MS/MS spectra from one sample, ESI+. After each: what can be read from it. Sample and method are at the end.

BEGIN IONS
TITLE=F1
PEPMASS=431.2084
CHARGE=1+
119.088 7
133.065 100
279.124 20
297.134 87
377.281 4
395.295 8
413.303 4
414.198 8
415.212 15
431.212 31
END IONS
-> Ion C24H31O7+, likely [M+H]+ of C24H30O7; structure open. It comes off at 0.6 min.
Fragment ions: 133.065 C9H9O+ | 279.124 C15H19O5+ (loss of C9H12O2) | 297.134 C15H21O6+ (loss of C9H10O) | 431.212 C24H31O7+ (precursor)

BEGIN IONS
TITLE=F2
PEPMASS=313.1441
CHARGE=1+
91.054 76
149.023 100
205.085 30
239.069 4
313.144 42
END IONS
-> Composition C19H21O4+; not identified further. Likely class: Benzene and substituted derivatives. It comes off at 1.0 min.
Fragment ions: 91.054 C7H7+ | 149.023 C8H5O3+ (loss of C11H16O) | 205.085 C12H13O3+ (loss of C7H8O) | 239.069 C15H11O3+ (loss of C4H10O) | 313.144 C19H21O4+ (precursor)

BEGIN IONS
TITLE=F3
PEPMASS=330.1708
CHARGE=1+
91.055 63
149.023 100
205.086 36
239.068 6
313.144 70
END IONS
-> Composition C19H24NO4+; not identified further. Likely class: Benzene and substituted derivatives. It comes off at 1.0 min.
Fragment ions: 91.055 C7H7+ | 149.023 C8H5O3+ (loss of C11H19NO) | 205.086 C12H13O3+ (loss of C7H11NO) | 313.144 C19H21O4+ (loss of NH3)

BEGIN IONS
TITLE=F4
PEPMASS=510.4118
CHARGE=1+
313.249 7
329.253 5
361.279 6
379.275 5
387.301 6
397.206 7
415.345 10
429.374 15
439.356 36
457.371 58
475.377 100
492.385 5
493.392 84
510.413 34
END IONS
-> Ion C30H56NO5+, likely [M+NH4]+ of C30H52O5; structure open. It comes off at 1.2 min.
Fragment ions: 429.374 C29H49O2+ (loss of CH7NO3) | 439.356 C30H47O2+ (loss of H9NO3) | 457.371 C30H49O3+ (loss of 2 H2O + NH3) | 475.377 C30H51O4+ (loss of H2O + NH3) | 493.392 C30H53O5+ (loss of NH3) | 510.413 C30H56NO5+ (precursor)

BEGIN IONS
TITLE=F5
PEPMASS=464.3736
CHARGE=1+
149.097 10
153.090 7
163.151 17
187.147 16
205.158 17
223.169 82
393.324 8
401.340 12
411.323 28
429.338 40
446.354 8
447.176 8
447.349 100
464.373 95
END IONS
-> Tentative composition C28H50NO4+. It comes off at 1.5 min.
Fragment ions: 149.097 C10H13O+ | 153.090 C9H13O2+ | 187.147 C14H19+ | 205.158 C14H21O+ | 223.169 C14H23O2+ | 401.340 C27H45O2+ (loss of CH5NO2) | 429.338 C28H45O3+ (loss of H2O + NH3) | 447.349 C28H47O4+ (loss of NH3) | 464.373 C28H50NO4+ (precursor)

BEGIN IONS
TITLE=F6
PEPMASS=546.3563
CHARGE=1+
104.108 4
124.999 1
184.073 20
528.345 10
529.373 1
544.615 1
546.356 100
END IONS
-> Fragments are those of a lysophosphatidylcholine. Mass fits LPC 20:3, C28H52NO7P, as [M+H]+. The chain is known only by its carbons and double bonds. It comes off at 1.6 min.
Fragment ions: 104.108 C5H14NO+ | 124.999 C2H6O4P+ | 184.073 C5H15NO4P+ | 528.345 C28H51NO6P+ (loss of H2O) | 546.356 C28H53NO7P+ (precursor)

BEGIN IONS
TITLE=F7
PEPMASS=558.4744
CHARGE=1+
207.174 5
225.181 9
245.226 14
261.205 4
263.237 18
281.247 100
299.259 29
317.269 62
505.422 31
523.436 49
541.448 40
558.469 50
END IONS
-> Tentative composition C32H64NO6+. It comes off at 1.9 min.
Fragment ions: 207.174 C14H23O+ | 245.226 C18H29+ | 261.205 C14H29O4+ | 263.237 C18H31O+ | 281.247 C18H33O2+ | 299.259 C18H35O3+ | 317.269 C18H37O4+ | 523.436 C32H59O5+ (loss of H2O + NH3) | 541.448 C32H61O6+ (loss of NH3) | 558.469 C32H64NO6+ (precursor)

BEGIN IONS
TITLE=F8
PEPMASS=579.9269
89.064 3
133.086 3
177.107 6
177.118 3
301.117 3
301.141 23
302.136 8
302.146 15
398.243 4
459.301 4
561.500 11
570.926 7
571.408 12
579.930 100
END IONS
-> Unassigned. It comes off at 2.7 min.

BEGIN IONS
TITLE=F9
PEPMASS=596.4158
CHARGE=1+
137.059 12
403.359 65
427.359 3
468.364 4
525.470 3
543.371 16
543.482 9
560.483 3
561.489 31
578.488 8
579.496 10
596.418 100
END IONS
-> Ion C33H58NO8+, likely [M+NH4]+ of C33H54O8; structure open. It comes off at 2.8 min.
Fragment ions: 137.059 C8H9O2+ | 403.359 C27H47O2+ (loss of C6H11NO6) | 427.359 C29H47O2+ (loss of C4H11NO6) | 543.371 C33H51O6+ (loss of 2 H2O + NH3) | 596.418 C33H58NO8+ (precursor)

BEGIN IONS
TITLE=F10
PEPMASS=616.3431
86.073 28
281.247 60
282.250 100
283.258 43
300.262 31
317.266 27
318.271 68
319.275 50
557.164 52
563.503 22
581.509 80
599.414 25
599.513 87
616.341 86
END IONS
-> Unassigned. It comes off at 2.8 min.

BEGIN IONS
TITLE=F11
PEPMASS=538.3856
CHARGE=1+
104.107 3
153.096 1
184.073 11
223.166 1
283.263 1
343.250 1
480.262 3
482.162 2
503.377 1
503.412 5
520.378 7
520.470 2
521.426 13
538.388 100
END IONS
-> Fragments are those of a lysophosphatidylcholine. Mass fits LPC 19:0, C27H56NO7P, as [M+H]+. It comes off at 2.9 min.
Fragment ions: 104.107 C5H14NO+ | 184.073 C5H15NO4P+ | 283.263 C18H35O2+ | 520.378 C27H55NO6P+ (loss of H2O) | 538.388 C27H57NO7P+ (precursor)

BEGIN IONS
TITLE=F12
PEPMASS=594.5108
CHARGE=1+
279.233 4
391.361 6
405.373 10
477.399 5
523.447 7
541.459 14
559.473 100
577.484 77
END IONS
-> Ion C36H68NO5+, likely [M+NH4]+ of C36H64O5; structure open. It comes off at 3.2 min.
Fragment ions: 279.233 C18H31O2+ | 405.373 C27H49O2+ (loss of C9H19NO3) | 541.459 C36H61O3+ (loss of 2 H2O + NH3) | 559.473 C36H63O4+ (loss of H2O + NH3) | 577.484 C36H65O5+ (loss of NH3)

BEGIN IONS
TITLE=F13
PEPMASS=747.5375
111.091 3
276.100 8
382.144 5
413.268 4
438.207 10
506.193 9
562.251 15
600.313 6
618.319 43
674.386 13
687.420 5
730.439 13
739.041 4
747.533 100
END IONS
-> Unknown. It comes off at 3.4 min.

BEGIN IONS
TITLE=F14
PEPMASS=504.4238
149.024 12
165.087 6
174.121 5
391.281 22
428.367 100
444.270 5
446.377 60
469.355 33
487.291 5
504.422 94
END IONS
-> No annotation. It comes off at 3.6 min.

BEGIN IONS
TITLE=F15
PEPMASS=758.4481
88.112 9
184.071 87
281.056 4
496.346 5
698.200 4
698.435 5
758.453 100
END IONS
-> Unassigned. It comes off at 3.7 min.

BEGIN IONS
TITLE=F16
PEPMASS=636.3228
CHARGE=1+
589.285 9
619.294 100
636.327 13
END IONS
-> C27H51NNaO14+ fits the precursor and fragments; [M+Na]+ of C27H51NO14. Structure not assigned. It comes off at 4.3 min.
Fragment ions: 589.285 C26H46NaO13+ (loss of CH5NO) | 619.294 C27H48NaO14+ (loss of NH3) | 636.327 C27H51NNaO14+ (precursor)

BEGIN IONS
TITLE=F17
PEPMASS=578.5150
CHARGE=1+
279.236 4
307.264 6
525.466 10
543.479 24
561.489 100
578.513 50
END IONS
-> Ion C36H68NO4+, likely [M+NH4]+ of C36H64O4; structure open. Likely class: Fatty Acyls. It comes off at 4.6 min.
Structure candidates for C36H64O4 [M+NH4]+, most likely first: CCCCCCC1C=CC(CCCCCCCC(=O)O)C(C=CCCCCCCCC(=O)O)C1CCCCCC, p=0.30 | CCCCCC=CCC1C(CCCCCC)C=CC(CCCCCCCC(=O)O)C1CCCCCCCC(=O)O, p=0.13 | CCCCCC1C=CC(CCCCCCCCC(=O)O)C(C=CCCCCCCCCC(=O)O)C1CCCCC, p=0.09 | other, p=0.48
Fragment ions: 307.264 C20H35O2+ | 525.466 C36H61O2+ (loss of 2 H2O + NH3) | 543.479 C36H63O3+ (loss of H2O + NH3) | 561.489 C36H65O4+ (loss of NH3) | 578.513 C36H68NO4+ (precursor)

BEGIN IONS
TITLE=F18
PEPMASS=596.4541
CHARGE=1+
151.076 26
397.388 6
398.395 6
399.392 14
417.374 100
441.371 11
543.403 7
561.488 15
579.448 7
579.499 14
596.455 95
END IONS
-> Ion C34H62NO7+, likely [M+NH4]+ of C34H58O7; structure open. Likely class: Prenol lipids. It comes off at 4.7 min.
Structure candidates for C34H58O7 [M+NH4]+, most likely first: Cc1c(OC2OC(CO)C(O)C(O)C2O)cc2c(c1C)OC(C)(CCCC(C)CCCC(C)CCCC(C)C)CC2 (in silico), p=0.08 | Cc1c(C)c2c(c(C3OC(CO)C(O)C(O)C3O)c1O)CCC(C)(CCCC(C)CCCC(C)CCCC(C)C)O2, p=0.05 | other, p=0.87
Fragment ions: 151.076 C9H11O2+ | 417.374 C28H49O2+ (loss of C6H13NO5) | 543.403 C34H55O5+ (loss of 2 H2O + NH3) | 596.455 C34H62NO7+ (precursor)

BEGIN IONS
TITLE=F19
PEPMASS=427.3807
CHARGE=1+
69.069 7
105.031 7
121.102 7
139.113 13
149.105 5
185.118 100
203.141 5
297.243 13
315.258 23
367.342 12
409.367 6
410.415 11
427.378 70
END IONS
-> Ion C26H51O4+, likely [M+H]+ of C26H50O4; structure open. It comes off at 5.5 min.
Structure candidates for C26H50O4 [M+H]+, most likely first: Dioctyl sebacate, CCCCCCCCOC(=O)CCCCCCCCC(=O)OCCCCCCCC, p=0.30 | bis (2ethylhexyl) sebacate, CCCCC(CC)COC(=O)CCCCCCCCC(=O)OCC(CC)CCCC, p=0.14 | bis(6-methylheptyl) decanedioate, CC(C)CCCCCOC(=O)CCCCCCCCC(=O)OCCCCCC(C)C, p=0.04 | other, p=0.52
Fragment ions: 69.069 C5H9+ | 121.102 C9H13+ | 185.118 C10H17O3+ | 297.243 C18H33O3+ (loss of C8H18O) | 409.367 C26H49O3+ (loss of H2O) | 427.378 C26H51O4+ (precursor)

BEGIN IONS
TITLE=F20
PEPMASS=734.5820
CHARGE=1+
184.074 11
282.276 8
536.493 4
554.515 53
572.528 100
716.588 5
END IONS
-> Ion C40H80NO10+, likely [M+H]+ of C40H79NO10; structure open. Likely class: Sphingolipids. It comes off at 5.7 min.
Fragment ions: 184.074 C9H12O4+• | 554.515 C34H68NO4+ (loss of C6H12O6) | 572.528 C34H70NO5+ (loss of C6H10O5)

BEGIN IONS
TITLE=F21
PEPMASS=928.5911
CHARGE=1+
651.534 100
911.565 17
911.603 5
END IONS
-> Fragments are those of a phosphatidylinositol. Mass fits PI 40:6, C49H83O13P, as [M+NH4]+. It comes off at 5.8 min.
Fragment ions: 911.565 C49H84O13P+ (loss of NH3)

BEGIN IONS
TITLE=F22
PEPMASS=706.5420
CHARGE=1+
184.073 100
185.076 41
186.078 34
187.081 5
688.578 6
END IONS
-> PC 30:0, C38H76NO8P, [M+H]+; phosphatidylcholine by its class-specific fragments. It comes off at 5.9 min.
Fragment ions: 184.073 C5H15NO4P+

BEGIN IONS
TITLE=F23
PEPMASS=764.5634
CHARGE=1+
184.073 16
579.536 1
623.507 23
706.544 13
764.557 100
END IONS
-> ether phosphatidylcholine; PC O-36:6; C44H78NO7P; [M+H]+. It comes off at 6.0 min.
Fragment ions: 184.073 C5H15NO4P+ | 579.536 C37H71O4+ (loss of C7H8NO3P) | 623.507 C41H67O4+ (loss of C3H12NO3P) | 764.557 C44H79NO7P+ (precursor)

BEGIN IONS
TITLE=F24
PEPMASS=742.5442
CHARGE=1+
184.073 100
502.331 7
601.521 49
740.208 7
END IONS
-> Composition C41H77NO8P+; not identified further. It comes off at 6.5 min.
Fragment ions: 184.073 C5H15NO4P+ | 502.331 C26H49NO6P+ | 601.521 C39H69O4+ (loss of C2H8NO4P)

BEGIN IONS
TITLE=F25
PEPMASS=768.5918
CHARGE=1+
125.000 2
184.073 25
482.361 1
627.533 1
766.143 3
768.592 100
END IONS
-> Lipid: PC O-36:4 (C44H82NO7P, [M+H]+). It comes off at 6.6 min.
Fragment ions: 125.000 C2H6O4P+ | 184.073 C5H15NO4P+ | 482.361 C24H53NO6P+ | 627.533 C41H71O4+ (loss of C3H12NO3P) | 768.592 C44H83NO7P+ (precursor)

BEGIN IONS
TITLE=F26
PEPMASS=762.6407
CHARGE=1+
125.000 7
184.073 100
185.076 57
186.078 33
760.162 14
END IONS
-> ether phosphatidylcholine; PC O-35:0; C43H88NO7P; [M+H]+. It comes off at 6.7 min.
Fragment ions: 125.000 C2H6O4P+ | 184.073 C5H15NO4P+

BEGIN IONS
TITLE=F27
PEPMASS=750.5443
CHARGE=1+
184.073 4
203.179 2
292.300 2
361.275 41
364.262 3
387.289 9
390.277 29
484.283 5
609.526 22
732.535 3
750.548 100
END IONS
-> Composition C43H77NO7P+; not identified further. It comes off at 6.8 min.
Fragment ions: 184.073 C5H15NO4P+ | 203.179 C15H23+ | 292.300 C20H38N+ | 361.275 C23H37O3+ | 387.289 C25H39O3+ | 484.283 C25H43NO6P+ | 609.526 C41H69O3+ (loss of C2H8NO4P) | 732.535 C43H75NO6P+ (loss of H2O) | 750.548 C43H77NO7P+ (precursor)

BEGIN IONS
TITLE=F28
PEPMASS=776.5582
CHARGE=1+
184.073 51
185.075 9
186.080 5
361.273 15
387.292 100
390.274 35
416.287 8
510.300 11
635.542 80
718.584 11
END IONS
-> Composition C45H79NO7P+; not identified further. It comes off at 6.8 min.
Fragment ions: 184.073 C5H15NO4P+ | 361.273 C23H37O3+ | 387.292 C25H39O3+ | 510.300 C27H45NO6P+ | 635.542 C43H71O3+ (loss of C2H8NO4P)

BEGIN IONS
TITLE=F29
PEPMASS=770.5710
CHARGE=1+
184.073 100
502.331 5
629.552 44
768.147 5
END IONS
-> Composition C43H81NO8P+; not identified further. It comes off at 7.2 min.
Fragment ions: 184.073 C5H15NO4P+ | 502.331 C26H49NO6P+ | 629.552 C41H73O4+ (loss of C2H8NO4P)

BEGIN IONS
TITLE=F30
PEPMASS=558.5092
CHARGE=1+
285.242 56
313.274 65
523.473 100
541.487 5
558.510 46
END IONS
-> Lipid: DG 14:0_16:0 (C33H64O5, [M+NH4]+). It comes off at 7.3 min.
Fragment ions: 285.242 C17H33O3+ | 313.274 C19H37O3+ | 523.473 C33H63O4+ (loss of H2O + NH3) | 558.510 C33H68NO5+ (precursor)

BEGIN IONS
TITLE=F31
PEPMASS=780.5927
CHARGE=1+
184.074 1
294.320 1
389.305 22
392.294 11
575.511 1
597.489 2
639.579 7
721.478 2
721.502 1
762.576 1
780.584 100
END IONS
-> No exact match. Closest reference: PE O-40:7 ([M+H]+ 776.5589), shifted by +4.0313 (+H4). So [M+H]+ of C45H82NO7P. The scaffold is a hypothesis. It comes off at 7.6 min.
Fragment ions: 184.074 C5H15NO4P+ | 389.305 C25H41O3+ | 762.576 C45H81NO6P+ (loss of H2O) | 780.584 C45H83NO7P+ (precursor)

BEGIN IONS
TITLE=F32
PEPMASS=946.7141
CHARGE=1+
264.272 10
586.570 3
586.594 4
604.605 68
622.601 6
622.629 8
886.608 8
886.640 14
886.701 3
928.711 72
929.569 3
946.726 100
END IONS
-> Ion C52H100NO13+, likely [M+H]+ of C52H99NO13; structure open. Likely class: Sphingolipids. It comes off at 7.7 min.
Fragment ions: 586.594 C40H76NO+ | 604.605 C40H78NO2+ | 886.640 C49H90O13+• | 886.701 C50H96NO11+ (loss of C2H4O2) | 928.711 C52H98NO12+ (loss of H2O) | 946.726 C52H100NO13+ (precursor)

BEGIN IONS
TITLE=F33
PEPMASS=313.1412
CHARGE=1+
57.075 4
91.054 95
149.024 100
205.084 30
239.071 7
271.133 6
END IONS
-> Benzyl butyl phthalate, CCCCOC(=O)c1ccccc1C(=O)OCc1ccccc1 or a close isomer (C19H20O4, [M+H]+). It comes off at 7.9 min.
Structure candidates for C19H20O4 [M+H]+, most likely first: Benzyl butyl phthalate, CCCCOC(=O)c1ccccc1C(=O)OCc1ccccc1, p=0.91 | other, p=0.09
Fragment ions: 91.054 C7H7+ | 149.024 C8H5O3+ (loss of C11H16O) | 239.071 C15H11O3+ (loss of C4H10O) | 271.133 C17H19O3+ (loss of C2H2O)

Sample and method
Species: Homo sapiens
Study design: Plasma from bariatric weight loss clinic patients with different glycemic status (normoglycemic, pre-diabetic, diabetic) and with or without neuropathy was profiled by untargeted metabolomics. The design allows comparing glycemic groups and neuropathy status.
This injection: material: plasma; clinical group: pre-diabetic; neuropathy: absent; method: reversed-phase LC-MS positive mode QTOF
Data set: Metabolomics Workbench ST000743 - GNPS - Metabolomics of bariatric weight loss
